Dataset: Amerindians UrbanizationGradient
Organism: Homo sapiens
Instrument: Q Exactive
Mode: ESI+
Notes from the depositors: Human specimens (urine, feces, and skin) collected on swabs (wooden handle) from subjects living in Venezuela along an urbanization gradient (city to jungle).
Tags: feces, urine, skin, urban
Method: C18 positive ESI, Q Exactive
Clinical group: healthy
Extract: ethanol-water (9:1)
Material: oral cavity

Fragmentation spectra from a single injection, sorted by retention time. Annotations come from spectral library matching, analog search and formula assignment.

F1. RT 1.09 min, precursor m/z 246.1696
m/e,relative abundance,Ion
95.049,77.7,C6H7O+
99.044,63.9,C5H7O2+
109.065,65.2,C7H9O+
125.060,53.2,C7H9O2+
151.076,100.0,C9H11O2+
165.091,52.9,C10H13O2+
169.086,42.7,C9H13O3+
187.097,90.4,C9H15O4+
193.086,89.5,
199.064,45.8,
211.096,73.9,
217.076,64.3,
229.107,41.2,
246.170,44.7,C12H24NO4+ (precursor)
Identity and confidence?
Ion formula C12H24NO4+; adduct and structure open.

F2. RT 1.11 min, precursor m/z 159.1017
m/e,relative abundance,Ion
55.018,2.5,
81.070,13.8,C6H9+
95.086,8.6,C7H11+
97.065,100.0,C6H9O+
98.068,3.1,
99.081,10.2,C6H11O+
113.096,2.3,
113.964,3.2,
123.081,7.7,
141.091,40.9,C8H13O2+
Identity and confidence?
Ion C8H15O3+, likely [M+H]+ of C8H14O3; structure open.

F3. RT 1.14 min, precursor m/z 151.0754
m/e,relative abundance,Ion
56.965,19.6,
67.055,20.8,C5H7+
81.034,22.1,C5H5O+
81.070,28.0,C6H9+
91.054,27.1,C7H7+
93.070,26.8,C7H9+
95.049,27.8,C6H7O+
95.086,73.9,C7H11+
105.070,100.0,C8H9+
109.065,48.0,C7H9O+
117.039,36.3,
123.081,84.8,
133.065,57.3,C9H9O+
151.076,53.8,C9H11O2+ (precursor)
What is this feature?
Ion formula C9H11O2+; adduct and structure open. Co-elutes with F1, which gives this ion as a fragment: possibly formed in the source.

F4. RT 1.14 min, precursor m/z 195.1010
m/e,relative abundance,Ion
89.060,15.7,
93.070,26.2,C7H9+
107.049,15.5,C7H7O+
107.086,58.2,C8H11+
109.065,15.2,C7H9O+
121.101,15.1,
125.060,15.1,C7H9O2+
131.086,35.1,C10H11+
135.044,30.8,C8H7O2+
135.081,50.3,
149.096,56.2,
153.091,17.2,
177.091,44.4,C11H13O2+
195.101,100.0,C11H15O3+ (precursor)
What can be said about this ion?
Ion formula C11H15O3+; adduct and structure open.

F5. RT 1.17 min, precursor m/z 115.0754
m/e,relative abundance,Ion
55.055,3.1,
56.965,4.9,
69.070,100.0,C5H9+
70.074,3.0,
73.065,14.9,C4H9O+
79.054,3.0,
96.081,2.2,
97.065,7.0,C6H9O+
115.075,8.0,C6H11O2+ (precursor)
What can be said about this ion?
Ion C6H11O2+, likely [M+H]+ of C6H10O2; structure open. Likely class: Lactones.

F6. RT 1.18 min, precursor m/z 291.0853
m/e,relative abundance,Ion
95.049,4.1,C6H7O+
99.044,3.2,
123.044,52.9,C7H7O2+
139.039,100.0,C7H7O3+
140.042,3.5,
147.044,20.3,C9H7O2+
151.076,4.0,
161.060,5.1,C10H9O2+
165.055,19.2,C9H9O3+
179.070,3.4,C10H11O3+
207.066,9.1,C11H11O4+
237.112,4.0,
259.114,5.2,
291.087,5.6,C15H15O6+ (precursor)
What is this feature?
[M+H]+ of epicatechin (C15H14O6); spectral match. Oc1cc(O)c2c(c1)OC(c1ccc(O)c(O)c1)C(O)C2 The spectrum does not separate it from 3`,4,4`,5,7-Pentahydroxyflavan (Oc1cc(O)c2c(c1)OC(c1ccc(O)c(O)c1)CC2O).

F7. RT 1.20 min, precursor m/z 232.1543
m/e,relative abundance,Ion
72.081,100.0,
95.049,72.7,C6H7O+
95.086,27.7,C7H11+
99.044,53.7,C5H7O2+
109.065,50.9,C7H9O+
111.080,50.1,C7H11O+
113.060,41.2,C6H9O2+
137.060,32.8,C8H9O2+
151.076,39.4,C9H11O2+
179.071,36.7,
179.106,40.1,C11H15O2+
197.081,78.5,
197.117,31.7,C11H17O3+
215.092,30.7,
Annotation?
Ion formula C11H22NO4+; adduct and structure open.

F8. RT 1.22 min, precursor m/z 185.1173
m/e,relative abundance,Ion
81.070,29.2,C6H9+
84.960,75.1,
85.065,100.0,C5H9O+
95.086,29.5,C7H11+
107.086,60.9,C8H11+
109.065,87.4,C7H9O+
111.081,27.6,C7H11O+
121.101,29.0,
123.080,30.4,
125.060,34.6,C7H9O2+
125.096,45.7,
131.086,25.8,C10H11+
149.096,39.6,
167.107,76.5,C10H15O2+
Best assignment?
Ion C10H17O3+, likely [M+H]+ of C10H16O3; structure open.
Possible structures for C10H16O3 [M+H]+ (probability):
  3-isopropenyl-6-oxoheptanoic acid, C=C(C)C(CCC(C)=O)CC(=O)O: 14%
  something else: 86%

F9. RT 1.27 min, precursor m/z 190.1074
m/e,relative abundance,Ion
81.070,13.6,C6H9+
93.070,6.7,C7H9+
99.044,5.4,C5H7O2+
105.963,5.4,
109.065,18.9,C7H9O+
111.044,10.0,C6H7O2+
121.966,3.3,
127.075,19.9,C7H11O2+
137.060,98.2,C8H9O2+
138.063,3.6,
155.070,40.4,C8H11O3+
167.977,5.1,
173.081,100.0,C8H13O4+
174.085,3.8,
Which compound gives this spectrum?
Ion formula C8H16NO4+; adduct and structure open.

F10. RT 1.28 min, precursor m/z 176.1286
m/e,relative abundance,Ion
81.070,12.3,C6H9+
85.029,2.9,
95.061,4.7,
95.086,11.3,C7H11+
97.065,30.6,C6H9O+
99.081,2.3,
106.992,2.3,
123.081,22.9,
125.003,6.3,
128.951,5.0,
141.091,100.0,C8H13O2+
142.095,3.9,
146.961,3.7,
159.102,3.3,
What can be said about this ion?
Ion C8H18NO3+, likely [M+NH4]+ of C8H14O3; structure open.
Possible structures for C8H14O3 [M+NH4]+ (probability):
  5-ethyl-5-[(1R)-1-hydroxyethyl]oxolan-2-one, CCC1(C(C)O)CCC(=O)O1: 5%
  4-ethyl-5-oxohexanoic acid, CCC(CCC(=O)O)C(C)=O: 5%
  6-(1-hydroxyethyl)-5-methyloxan-2-one, CC(O)C1OC(=O)CCC1C: 4%
  something else: 86%

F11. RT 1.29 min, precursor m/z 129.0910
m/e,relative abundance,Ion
55.018,18.0,C3H3O+
55.055,14.3,C4H7+
56.965,22.3,
59.050,5.4,C3H7O+
69.070,9.8,C5H9+
71.050,100.0,C4H7O+
83.086,19.0,C6H11+
95.086,7.0,
97.008,6.8,
108.033,10.7,
111.081,13.9,C7H11O+
117.039,26.7,
118.046,9.8,
126.044,5.2,
What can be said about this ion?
Ion C7H13O2+, likely [M+H]+ of C7H12O2; structure open.

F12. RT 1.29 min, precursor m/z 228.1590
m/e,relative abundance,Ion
81.070,16.0,C6H9+
93.070,14.5,C7H9+
95.049,22.1,C6H7O+
95.086,17.6,C7H11+
99.044,23.6,C5H7O2+
107.086,16.1,C8H11+
109.065,37.6,C7H9O+
121.101,15.7,
123.081,100.0,
125.060,16.5,C7H9O2+
149.096,21.5,
151.075,34.0,C9H11O2+
165.091,70.0,C10H13O2+
193.086,15.0,
What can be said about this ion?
Ion C12H22NO3+, likely [M+NH4]+ of C12H18O3; structure open.

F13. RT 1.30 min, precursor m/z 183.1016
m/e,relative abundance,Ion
93.070,28.4,C7H9+
95.086,35.7,C7H11+
97.065,29.9,C6H9O+
99.044,100.0,C5H7O2+
113.964,33.6,
119.086,20.5,C9H11+
123.081,81.6,
125.060,90.0,C7H9O2+
133.028,25.4,
137.096,53.6,C9H13O+
147.081,23.4,C10H11O+
155.107,33.6,C9H15O2+
165.091,74.5,C10H13O2+
183.102,58.5,C10H15O3+ (precursor)
Best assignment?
Ion formula C10H15O3+; adduct and structure open.

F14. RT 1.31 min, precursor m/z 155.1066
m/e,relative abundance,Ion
67.055,58.5,C5H7+
72.937,25.0,
81.070,61.0,C6H9+
95.049,68.2,C6H7O+
95.086,51.2,C7H11+
97.065,94.9,C6H9O+
99.044,64.6,C5H7O2+
109.065,60.2,C7H9O+
109.101,25.8,C8H13+
111.044,51.4,C6H7O2+
113.964,51.0,
131.974,28.4,
137.060,30.4,
155.107,100.0,C9H15O2+ (precursor)
What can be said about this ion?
Ion formula C9H15O2+; adduct and structure open. Possibly an in-source product of F13.

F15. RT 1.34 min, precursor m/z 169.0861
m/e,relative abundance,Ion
55.055,18.7,C4H7+
81.070,20.2,C6H9+
95.086,21.4,C7H11+
101.060,15.8,C5H9O2+
105.070,30.1,C8H9+
109.029,34.8,C6H5O2+
109.065,46.3,C7H9O+
123.081,41.9,
125.060,14.2,C7H9O2+
126.031,20.6,C6H6O3+•
133.065,66.5,C9H9O+
141.055,100.0,C7H9O3+
151.076,40.8,C9H11O2+
169.086,17.2,C9H13O3+ (precursor)
Which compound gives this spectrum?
Ion formula C9H13O3+; adduct and structure open.

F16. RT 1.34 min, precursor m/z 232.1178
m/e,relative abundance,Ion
72.081,44.6,
95.049,100.0,C6H7O+
97.065,31.2,C6H9O+
99.044,66.0,C5H7O2+
109.065,49.8,C7H9O+
111.080,69.7,C7H11O+
113.060,62.0,C6H9O2+
137.060,34.1,C8H9O2+
151.076,35.7,C9H11O2+
155.071,49.1,C8H11O3+
179.107,50.7,
197.081,77.8,C10H13O4+
197.117,36.9,
215.091,34.4,C10H15O5+
Annotation?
Ion formula C10H18NO5+; adduct and structure open.

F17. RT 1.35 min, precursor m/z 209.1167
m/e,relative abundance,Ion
84.960,20.5,
93.070,14.0,C7H9+
95.049,14.2,C6H7O+
99.044,17.3,C5H7O2+
107.086,17.3,C8H11+
109.065,47.5,C7H9O+
111.081,15.7,C7H11O+
123.081,16.0,
131.086,14.8,C10H11+
149.096,34.8,
151.076,41.0,C9H11O2+
155.107,100.0,C9H15O2+
156.110,16.4,
191.106,15.6,C12H15O2+
What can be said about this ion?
Ion formula C12H17O3+; adduct and structure open.

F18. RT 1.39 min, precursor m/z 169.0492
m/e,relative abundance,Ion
81.034,7.8,C5H5O+
81.070,12.7,C6H9+
95.086,16.1,
105.070,9.6,
109.029,37.9,C6H5O2+
109.065,24.9,
111.044,10.1,C6H7O2+
123.081,33.1,
126.031,20.3,C6H6O3+•
133.065,12.1,
141.055,100.0,C7H9O3+
151.076,17.9,
154.026,8.5,
169.050,56.2,C8H9O4+ (precursor)
Best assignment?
Ion C8H9O4+, likely [M+H]+ of C8H8O4; structure open.
Possible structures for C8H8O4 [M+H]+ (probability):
  2,6-Dimethoxyquinone, COC1=CC(=O)C=C(OC)C1=O: 18%
  2,5-Dimethoxy-1,4-benzoquinone, COC1=CC(=O)C(OC)=CC1=O: 14%
  4,5-dimethoxycyclohexa-3,5-diene-1,2-dione, COC1=CC(=O)C(=O)C=C1OC: 5%
  3,5-dimethoxycyclohexa-3,5-diene-1,2-dione, COC1=CC(=O)C(=O)C(OC)=C1: 4%
  something else: 59%

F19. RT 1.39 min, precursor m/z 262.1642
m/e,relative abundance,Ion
95.049,100.0,C6H7O+
95.086,22.2,C7H11+
99.044,27.5,C5H7O2+
109.065,45.3,C7H9O+
123.081,23.1,
127.075,47.0,C7H11O2+
149.096,45.1,
151.076,69.3,C9H11O2+
153.091,48.4,
167.107,29.4,C10H15O2+
191.106,26.9,C12H15O2+
209.118,72.6,C12H17O3+
215.059,24.5,
227.128,28.1,C12H19O4+
What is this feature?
Ion C12H24NO5+, likely [M+NH4]+ of C12H20O5; structure open.

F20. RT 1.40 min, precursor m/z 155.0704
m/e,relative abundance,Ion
67.055,82.6,C5H7+
71.050,30.4,C4H7O+
81.070,100.0,C6H9+
93.070,27.7,C7H9+
95.049,91.6,C6H7O+
95.086,51.8,
97.065,91.4,C6H9O+
99.044,76.3,C5H7O2+
109.065,81.9,C7H9O+
111.044,92.1,C6H7O2+
113.964,50.6,
131.974,29.9,
137.060,38.8,C8H9O2+
155.070,44.7,C8H11O3+ (precursor)
Best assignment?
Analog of 2-(hydroxymethyl)benzoic acid (O=C(O)c1ccccc1CO); mass difference +2.0157, +H2. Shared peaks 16, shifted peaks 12. So [M+H]+ of C8H10O3. The scaffold is a hypothesis. Co-elutes with F16, which gives this ion as a fragment: possibly formed in the source.

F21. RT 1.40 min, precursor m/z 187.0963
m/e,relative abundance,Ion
79.054,9.5,C6H7+
81.070,26.7,C6H9+
95.086,40.3,C7H11+
99.008,8.9,C4H3O3+
99.081,20.9,C6H11O+
105.070,15.4,C8H9+
109.065,12.2,C7H9O+
123.081,100.0,
127.039,21.0,C6H7O3+
127.075,13.9,C7H11O2+
141.091,21.1,C8H13O2+
151.076,39.3,C9H11O2+
155.034,35.8,
169.086,26.1,C9H13O3+
What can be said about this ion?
Ion formula C9H15O4+; adduct and structure open.

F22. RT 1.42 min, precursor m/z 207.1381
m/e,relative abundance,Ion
81.070,15.6,C6H9+
84.960,33.0,
93.070,15.0,C7H9+
95.049,13.0,C6H7O+
107.086,19.3,C8H11+
109.065,16.7,C7H9O+
119.086,14.0,C9H11+
123.081,21.4,
143.997,15.3,
147.117,14.6,C11H15+
149.096,100.0,
161.013,21.4,
165.128,18.5,C11H17O+
207.137,62.3,C13H19O2+ (precursor)
What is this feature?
Ion C13H19O2+, likely [M+H]+ of C13H18O2; structure open.

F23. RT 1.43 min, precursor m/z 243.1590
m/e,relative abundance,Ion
95.049,100.0,C6H7O+
99.044,48.6,C5H7O2+
101.060,19.6,C5H9O2+
107.086,25.7,C8H11+
109.065,44.8,C7H9O+
123.081,29.5,
125.096,19.7,
140.047,24.2,C7H8O3+•
149.096,63.9,
153.091,41.1,
155.071,45.5,C8H11O3+
181.050,28.9,
207.138,45.8,C13H19O2+
215.059,21.9,
Annotation?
Ion C13H23O4+, likely [M+H]+ of C13H22O4; structure open.

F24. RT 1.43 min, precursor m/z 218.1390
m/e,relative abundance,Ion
93.070,2.4,
95.086,3.2,
99.044,31.5,C5H7O2+
119.086,2.8,
123.080,7.6,
125.060,4.1,C7H9O2+
127.075,7.5,C7H11O2+
137.096,6.5,C9H13O+
141.091,5.1,C8H13O2+
147.081,2.9,
155.107,13.5,C9H15O2+
165.091,26.5,C10H13O2+
183.102,100.0,C10H15O3+
184.105,4.7,
Which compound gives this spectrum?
Ion C10H20NO4+, likely [M+NH4]+ of C10H16O4; structure open.
Possible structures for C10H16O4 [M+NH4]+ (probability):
  6,9-dioxo-decanoic acid, CC(=O)CCC(=O)CCCCC(=O)O: 18%
  something else: 82%

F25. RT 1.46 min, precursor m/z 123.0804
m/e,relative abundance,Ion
55.055,3.1,
56.965,29.3,
67.055,20.4,C5H7+
70.013,12.2,
79.018,100.0,C5H3O+
79.054,11.3,C6H7+
81.070,26.4,C6H9+
88.023,63.3,
93.070,6.8,C7H9+
95.049,7.2,C6H7O+
95.086,32.4,C7H11+
97.028,2.8,
105.070,9.1,C8H9+
123.081,50.4,
Which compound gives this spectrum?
Ion C8H11O+, likely [M+H]+ of C8H10O; structure open.

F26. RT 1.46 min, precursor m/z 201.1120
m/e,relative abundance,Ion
71.049,10.8,C4H7O+
81.070,8.6,C6H9+
95.086,15.3,C7H11+
97.065,10.0,C6H9O+
99.044,100.0,C5H7O2+
119.086,8.7,C9H11+
123.080,18.6,
125.060,13.0,C7H9O2+
127.075,20.6,C7H11O2+
137.096,21.4,C9H13O+
141.091,16.3,C8H13O2+
155.107,29.6,C9H15O2+
165.091,34.7,C10H13O2+
183.102,61.3,C10H15O3+
What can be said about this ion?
Ion formula C10H17O4+; adduct and structure open.

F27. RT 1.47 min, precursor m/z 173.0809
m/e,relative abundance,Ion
81.070,47.0,C6H9+
93.070,12.5,C7H9+
95.086,20.8,C7H11+
97.065,36.3,C6H9O+
99.044,20.0,C5H7O2+
109.065,75.9,C7H9O+
111.044,24.8,C6H7O2+
127.075,34.3,C7H11O2+
137.060,100.0,C8H9O2+
137.096,10.6,
150.014,17.4,
155.071,18.4,C8H11O3+
155.107,48.3,
173.081,11.5,C8H13O4+ (precursor)
What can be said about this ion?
Ion formula C8H13O4+; adduct and structure open.

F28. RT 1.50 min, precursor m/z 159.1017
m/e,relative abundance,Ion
55.935,13.7,
56.965,12.6,
72.937,11.4,
79.018,27.5,C5H3O+
81.070,44.9,C6H9+
88.023,18.6,
95.086,45.2,C7H11+
97.065,87.5,C6H9O+
113.964,45.2,
123.081,48.5,
128.951,15.1,
131.974,22.7,
141.091,100.0,C8H13O2+
146.961,10.8,
What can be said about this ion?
Ion C8H15O3+, likely [M+H]+ of C8H14O3; structure open.

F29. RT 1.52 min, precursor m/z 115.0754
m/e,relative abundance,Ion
55.055,3.6,
56.965,10.4,
69.070,100.0,C5H9+
70.074,2.9,
71.029,4.5,
73.065,16.8,C4H9O+
91.057,3.2,
97.065,8.4,C6H9O+
115.075,7.3,C6H11O2+ (precursor)
What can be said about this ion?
Ion C6H11O2+, likely [M+H]+ of C6H10O2; structure open. Likely class: Lactones.
Possible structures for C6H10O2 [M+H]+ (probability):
  Caprolactone, O=C1CCCCCO1: 26%
  5-Hexanolide, CC1CCCC(=O)O1: 5%
  Gamma-Caprolactone, CCC1CCC(=O)O1: 4%
  something else: 65%

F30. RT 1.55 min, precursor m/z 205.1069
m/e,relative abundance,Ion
79.055,6.5,C6H7+
81.070,14.3,C6H9+
95.086,24.0,C7H11+
97.065,2.3,
105.070,9.1,C8H9+
123.081,100.0,
124.084,3.5,
133.065,2.2,C9H9O+
141.091,16.0,C8H13O2+
151.076,52.9,C9H11O2+
152.079,2.5,
169.086,31.4,C9H13O3+
187.097,23.1,C9H15O4+
Annotation?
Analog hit: Hydroxysebacic acid | O=C(O)CCCCCCC(O)CC(=O)O | [M+H]+ | delta -14.0157 | -CH2. 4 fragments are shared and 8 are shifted. That gives C9H16O5 ([M+H]+). Probably one CH2 fewer (demethylated form or lower homolog); the site is not known. Treat the relationship as a lead only.

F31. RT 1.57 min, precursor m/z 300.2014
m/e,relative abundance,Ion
89.060,100.0,C4H9O2+
107.071,2.6,
133.086,57.2,
177.112,15.4,
183.102,2.3,
195.123,3.4,
239.149,3.6,
241.016,2.6,
251.125,4.7,
259.026,3.7,
281.136,6.1,
282.140,2.2,
283.175,41.2,C12H27O7+
284.177,2.7,
What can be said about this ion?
C12H26O7, seen as [M+NH4]+; assigned to Hexaethylene glycol, OCCOCCOCCOCCOCCOCCO. Likely class: Organooxygen compounds.
Possible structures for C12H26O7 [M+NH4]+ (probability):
  Hexaethylene glycol, OCCOCCOCCOCCOCCOCCO: 93%
  something else: 7%

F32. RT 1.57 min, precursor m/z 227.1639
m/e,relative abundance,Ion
69.034,16.9,C4H5O+
71.050,16.4,C4H7O+
99.044,25.0,C5H7O2+
107.086,13.4,C8H11+
109.065,12.3,C7H9O+
109.101,32.6,C8H13+
123.081,34.6,
125.060,12.1,C7H9O2+
125.096,100.0,
133.101,14.4,
149.096,11.6,
151.112,33.1,C10H15O+
191.143,13.3,C13H19O+
209.154,26.4,C13H21O2+
Which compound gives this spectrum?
Ion formula C13H23O3+; adduct and structure open.

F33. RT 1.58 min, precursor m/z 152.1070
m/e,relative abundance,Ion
79.054,2.5,C6H7+
81.070,2.2,C6H9+
93.070,5.3,C7H9+
95.049,12.2,C6H7O+
95.086,3.2,C7H11+
105.070,4.0,C8H9+
107.086,4.0,C8H11+
109.052,5.7,C6H7NO+•
109.065,5.1,C7H9O+
111.081,2.5,C7H11O+
123.080,16.9,
124.084,3.3,
129.038,2.4,
152.107,100.0,C9H14NO+ (precursor)
Annotation?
Ion C9H14NO+, likely [M+H]+ of C9H13NO; structure open.
